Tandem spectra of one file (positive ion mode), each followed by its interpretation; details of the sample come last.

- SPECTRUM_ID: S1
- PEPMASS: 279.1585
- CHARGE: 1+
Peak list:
* (95.085 5) C7H11+
* (121.101 3) C9H13+
* (149.023 100) C8H5O3+
* (261.222 5)
* (262.224 5)
Annotation: Formula C16H22O4, ion [M+H]+. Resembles Dibutyl phthalate (CCCCOC(=O)c1ccccc1C(=O)OCCCC) but not peak for peak; possibly an isomer. Retention 192 s.

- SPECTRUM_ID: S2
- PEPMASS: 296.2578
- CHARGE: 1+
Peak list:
* (93.070 5) C7H9+
* (95.085 18) C7H11+
* (107.085 7) C8H11+
* (109.101 19) C8H13+
* (113.096 8) C7H13O+
* (119.085 4) C9H11+
* (121.101 14) C9H13+
* (123.117 10) C9H15+
* (127.112 12) C8H15O+
* (133.101 8) C10H13+
* (135.117 21) C10H15+
* (137.132 7) C10H17+
* (147.117 7) C11H15+
* (149.132 12) C11H17+
* (151.148 5) C11H19+
* (153.127 15) C10H17O+
* (161.132 6) C12H17+
* (163.148 6) C12H19+
* (167.143 10) C11H19O+
* (169.122 5) C10H17O2+
* (181.159 4)
* (233.226 25) C17H29+ loss of CH5NO2
* (243.210 17) C18H27+ loss of 2 H2O + NH3
* (251.237 8) C17H31O+ loss of CH3NO
* (261.221 33) C18H29O+ loss of H2O + NH3
* (268.081 9)
* (279.231 100) C18H31O2+ loss of NH3
* (296.258 21) C18H34NO2+ (precursor)
Annotation: Ion formula C18H34NO2+; adduct and structure open. Retention 211 s.

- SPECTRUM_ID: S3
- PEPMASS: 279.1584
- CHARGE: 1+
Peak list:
* (95.085 11) C7H11+
* (109.101 10) C8H13+
* (113.096 6) C7H13O+
* (121.101 4)
* (123.116 5) C9H15+
* (133.101 6) C10H13+
* (135.117 4) C10H15+
* (149.023 100) C8H5O3+
* (243.212 4)
* (261.221 11)
* (262.224 11)
* (279.157 4) C16H23O4+ (precursor)
Annotation: Likely formula C16H22O4 ([M+H]+, ion C16H23O4+). Retention 216 s.
Structure candidates for C16H22O4 [M+H]+, most likely first: 30% Dibutyl phthalate, CCCCOC(=O)c1ccccc1C(=O)OCCCC; 5% Diisobutyl phthalate, CC(C)COC(=O)c1ccccc1C(=O)OCC(C)C; 65% other

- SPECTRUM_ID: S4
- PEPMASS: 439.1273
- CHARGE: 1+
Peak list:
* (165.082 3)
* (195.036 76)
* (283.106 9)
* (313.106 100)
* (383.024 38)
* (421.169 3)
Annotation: Unknown. Retention 230 s.

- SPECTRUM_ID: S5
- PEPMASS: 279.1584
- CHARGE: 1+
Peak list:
* (95.085 3) C7H11+
* (109.101 4) C8H13+
* (149.023 100) C8H5O3+
* (261.220 4)
* (262.224 5)
Annotation: Formula C16H22O4, ion [M+H]+. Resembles Dibutyl phthalate (CCCCOC(=O)c1ccccc1C(=O)OCCCC) but not peak for peak; possibly an isomer. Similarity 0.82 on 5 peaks. Retention 293 s.

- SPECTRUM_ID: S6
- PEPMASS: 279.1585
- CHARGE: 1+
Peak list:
* (95.085 4) C7H11+
* (109.101 4) C8H13+
* (123.117 3) C9H15+
* (149.023 100) C8H5O3+
* (261.221 5)
* (262.225 7)
Annotation: Level 3: C16H22O4 | [M+H]+ | Dibutyl phthalate or isomer | c1cccc(C(=O)OCCCC)c1C(=O)OCCCC. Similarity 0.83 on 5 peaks. Retention 301 s.

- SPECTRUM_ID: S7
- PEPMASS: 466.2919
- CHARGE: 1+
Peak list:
* (104.107 44) C5H14NO+
* (184.073 100) C5H15NO4P+
* (283.227 5) C17H31O3+
* (448.282 12) C22H43NO6P+ loss of H2O
* (466.293 28) C22H45NO7P+ (precursor)
Annotation: Lipid: LPC 14:1 (C22H44NO7P, [M+H]+). Double-bond position and branching are not determined. Retention 308 s.

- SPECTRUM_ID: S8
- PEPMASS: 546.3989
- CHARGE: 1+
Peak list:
* (90.062 3)
* (95.085 3)
* (121.065 32) C8H9O+
* (122.068 9)
* (133.086 100)
* (134.089 23)
* (147.080 9) C10H11O+
* (148.083 5)
* (149.095 3)
* (165.091 41) C10H13O2+
* (166.094 17)
* (177.112 21)
* (178.116 8)
* (191.107 3)
* (209.116 16) C12H17O3+
* (210.121 11)
* (237.219 4)
* (247.206 31) C17H27O+
* (248.209 36)
* (274.225 4)
* (291.232 40) C19H31O2+
* (292.235 66)
* (403.228 7)
* (404.234 14)
* (530.378 5)
Annotation: Likely formula C29H52O8 ([M+NH4]+, ion C29H56NO8+). Retention 401 s.
Structure candidates for C29H52O8 [M+NH4]+, most likely first: 20% CCCCCCCCCc1ccc(OCCOCCOCCOCCOCCOCCOCCO)cc1; 17% CCCCCCC(C)(C)c1ccc(OCCOCCOCCOCCOCCOCCOCCO)cc1; 63% other

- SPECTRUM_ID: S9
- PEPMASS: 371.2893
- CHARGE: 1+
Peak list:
* (143.082 36) C6H11N2O2+
* (144.065 100) C6H10NO3+
* (161.092 18) C6H13N2O3+
* (228.232 12) C14H30NO+
Annotation: Likely formula C20H38N2O4 ([M+H]+, ion C20H39N2O4+). Retention 409 s.
Structure candidates for C20H38N2O4 [M+H]+, most likely first: 23% CCCCCCCCCCCCCC(=O)NC(CCC(N)=O)C(=O)OC (in silico); 77% other

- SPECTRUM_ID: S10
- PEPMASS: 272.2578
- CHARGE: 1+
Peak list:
* (95.085 13) C7H11+
* (97.101 4) C7H13+
* (109.101 9) C8H13+
* (111.117 4) C8H15+
* (123.117 6) C9H15+
* (137.132 4)
* (211.206 15) C14H27O+ loss of C2H7NO
* (254.248 27) C16H32NO+ loss of H2O
* (255.232 98) C16H31O2+ loss of NH3
* (272.259 100) C16H34NO2+ (precursor)
Annotation: Tentative: Myristoyl Ethanolamide (C16H33NO2, [M+H]+), CCCCCCCCCCCCCC(=O)NCCO, or a close isomer. In shorthand, NAE 14:0. Chain isomers are possible. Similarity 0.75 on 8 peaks. Retention 434 s.

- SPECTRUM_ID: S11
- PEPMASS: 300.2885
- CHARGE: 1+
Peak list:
* (95.085 21) C7H11+
* (97.101 6) C7H13+
* (109.101 13) C8H13+
* (123.117 8) C9H15+
* (239.237 6) C16H31O+ loss of C2H7NO
* (282.279 42) C18H36NO+ loss of H2O
* (283.263 100) C18H35O2+ loss of NH3
* (300.289 23) C18H38NO2+ (precursor)
Annotation: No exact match. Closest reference: Myristoyl Ethanolamide, CCCCCCCCCCCCCC(=O)NCCO ([M+H]+ 272.2584), shifted by +28.0313 (+C2H4). Ion C18H38NO2+, neutral C18H37NO2. Likely change: C2H4 more (chain two carbons longer, or two methyls). The formula is firmer than the structure. Retention 530 s.

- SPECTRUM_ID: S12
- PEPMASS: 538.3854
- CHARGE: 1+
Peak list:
* (104.107 48) C5H14NO+
* (184.073 100) C5H15NO4P+
* (258.110 3)
* (355.321 4)
* (520.376 13) C27H55NO6P+ loss of H2O
* (538.386 29) C27H57NO7P+ (precursor)
Annotation: [M+H]+ of LPC 19:0, C27H56NO7P (rule-based lipid annotation). Retention 597 s.

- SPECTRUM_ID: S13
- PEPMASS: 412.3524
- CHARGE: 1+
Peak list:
* (104.070 11) C4H10NO2+
* (128.082 6) C5H10N3O+
* (146.092 100) C5H12N3O2+
* (284.295 3)
* (412.353 88) C23H46N3O3+ (precursor)
Annotation: Likely formula C23H45N3O3 ([M+H]+, ion C23H46N3O3+). Retention 724 s.
Structure candidates for C23H45N3O3 [M+H]+, most likely first: 13% CCCCCCCCCCCCCCCCCC(=O)NC(=N)N(C)CC(=O)OC (in silico); 3% CCCCCCCCCCCCCCCCCC(=O)N(CCCC(=O)O)C(=N)N (in silico); 84% other

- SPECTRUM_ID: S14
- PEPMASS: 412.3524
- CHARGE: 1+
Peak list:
* (104.070 11) C4H10NO2+
* (128.082 5) C5H10N3O+
* (146.092 100) C5H12N3O2+
* (412.353 80) C23H46N3O3+ (precursor)
Annotation: Likely formula C23H45N3O3 ([M+H]+, ion C23H46N3O3+). Retention 733 s.
Structure candidates for C23H45N3O3 [M+H]+, most likely first: 13% CCCCCCCCCCCCCCCCCC(=O)NC(=N)N(C)CC(=O)OC (in silico); 3% CCCCCCCCCCCCCCCCCC(=O)N(CCCC(=O)O)C(=N)N (in silico); 84% other

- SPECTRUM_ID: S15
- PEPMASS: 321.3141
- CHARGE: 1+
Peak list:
* (95.085 9) C7H11+
* (97.065 1) C6H9O+
* (97.101 10) C7H13+
* (107.085 1) C8H11+
* (109.101 8) C8H13+
* (111.080 2) C7H11O+
* (111.117 8) C8H15+
* (121.101 4) C9H13+
* (123.117 6) C9H15+
* (125.096 1) C8H13O+
* (125.132 3) C9H17+
* (135.117 5) C10H15+
* (137.132 3) C10H17+
* (149.132 4) C11H17+
* (151.148 2) C11H19+
* (163.148 3) C12H19+
* (165.164 1) C12H21+
* (177.164 2) C13H21+
* (191.179 1) C14H23+
* (205.195 1) C15H25+
* (207.211 1) C15H27+
* (219.211 1) C16H27+
* (221.226 1) C16H29+
* (233.226 1) C17H29+ loss of C5H12O
* (247.242 1) C18H31+ loss of C4H10O
* (251.237 1) C17H31O+ loss of C5H10
* (303.305 21) C22H39+ loss of H2O
* (321.315 100) C22H41O+ (precursor)
Annotation: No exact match. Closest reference: Lactobacillic acid, CCCCCCC1CC1CCCCCCCCCC(=O)O ([M+H-H2O]+ 279.2682), shifted by +42.0470 (+C3H6). That gives C22H41O+. Retention 831 s.

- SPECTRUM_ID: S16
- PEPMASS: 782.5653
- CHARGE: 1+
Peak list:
* (146.982 100) C2H5NaO4P+
* (467.253 6) C23H41NaO6P+
* (577.518 56)
* (599.500 85)
* (723.493 29) C39H73NaO8P+ loss of C3H9N
* (782.566 12) C42H82NNaO8P+ (precursor)
Annotation: Lipid PC 34:1 (C42H82NO8P, [M+Na]+); chains and positions are not fixed. Retention 1214 s.

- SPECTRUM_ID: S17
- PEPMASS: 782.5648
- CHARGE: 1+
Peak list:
* (146.982 100) C2H5NaO4P+
* (184.073 7)
* (467.253 6) C23H41NaO6P+
* (577.518 52)
* (599.500 80)
* (723.492 27) C39H73NaO8P+ loss of C3H9N
* (782.563 11) C42H82NNaO8P+ (precursor)
Annotation: Lipid PC 34:1 (C42H82NO8P, [M+Na]+); chains and positions are not fixed. Retention 1235 s.

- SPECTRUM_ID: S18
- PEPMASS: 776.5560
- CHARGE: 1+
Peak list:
* (91.054 7) C7H7+
* (93.070 7) C7H9+
* (95.085 5) C7H11+
* (105.070 5) C8H9+
* (107.085 5) C8H11+
* (117.070 4)
* (119.085 6) C9H11+
* (121.101 4) C9H13+
* (131.085 6) C10H11+
* (133.101 6) C10H13+
* (145.101 4) C11H13+
* (184.073 6) C5H15NO4P+
* (294.315 19) C20H40N+
* (385.273 100)
* (392.292 25)
Annotation: Ion formula C45H79NO7P+; adduct and structure open. Likely class: Glycerophospholipids. Retention 1287 s.

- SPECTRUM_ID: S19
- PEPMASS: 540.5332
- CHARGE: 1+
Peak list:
* (256.263 41) C16H34NO+
* (270.279 2) C17H36NO+
* (274.274 2) C16H36NO2+
* (283.263 11) C18H35O2+
* (284.294 14) C18H38NO+
* (297.278 2) C19H37O2+
* (311.294 32) C20H39O2+
* (540.535 100) C34H70NO3+ (precursor)
Annotation: Ion formula C34H70NO3+; adduct and structure open. Retention 1410 s.

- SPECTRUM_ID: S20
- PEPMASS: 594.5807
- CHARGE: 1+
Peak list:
* (95.085 19) C7H11+
* (97.101 10) C7H13+
* (109.101 15) C8H13+
* (111.117 5) C8H15+
* (123.117 9) C9H15+
* (137.132 5) C10H17+
* (283.263 5) C18H35O2+
* (310.310 100) C20H40NO+
* (311.292 4)
* (311.316 3)
* (328.320 26) C20H42NO2+
* (338.341 7) C22H44NO+
Annotation: Likely formula C38H75NO3 ([M+H]+, ion C38H76NO3+). Retention 1468 s.
Structure candidates for C38H75NO3 [M+H]+, most likely first: 18% 2-(octadecanoylamino)ethyl octadecanoate, CCCCCCCCCCCCCCCCCC(=O)NCCOC(=O)CCCCCCCCCCCCCCCCC; 3% N-(2-hydroxyethyl)-N-octadecanoyloctadecanamide, CCCCCCCCCCCCCCCCCC(=O)N(CCO)C(=O)CCCCCCCCCCCCCCCCC; 79% other

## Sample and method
Mass spectrometer: LTQ Velos ETD
Method: LC-MS/MS lipidomics, positive mode
Run type: pooled QC
Study: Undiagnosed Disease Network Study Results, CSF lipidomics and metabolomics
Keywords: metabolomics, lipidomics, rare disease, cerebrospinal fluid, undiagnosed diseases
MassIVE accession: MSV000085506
